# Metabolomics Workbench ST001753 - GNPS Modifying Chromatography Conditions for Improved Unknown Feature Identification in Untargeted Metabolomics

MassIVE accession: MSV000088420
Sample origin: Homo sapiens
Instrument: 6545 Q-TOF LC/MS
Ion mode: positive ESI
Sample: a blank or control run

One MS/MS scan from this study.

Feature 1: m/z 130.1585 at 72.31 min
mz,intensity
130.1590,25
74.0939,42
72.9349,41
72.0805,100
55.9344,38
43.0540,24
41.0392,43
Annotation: Composition C8H20N+; not identified further. Likely class: Organonitrogen compounds. (p = 1.00).
Peak assignments: 41.0392 C3H5+ (C5H15N lost); 43.0540 C3H7+ (C5H13N lost); 72.0805 C4H10N+ (C4H10 lost); 130.1590 C8H20N+ (precursor)
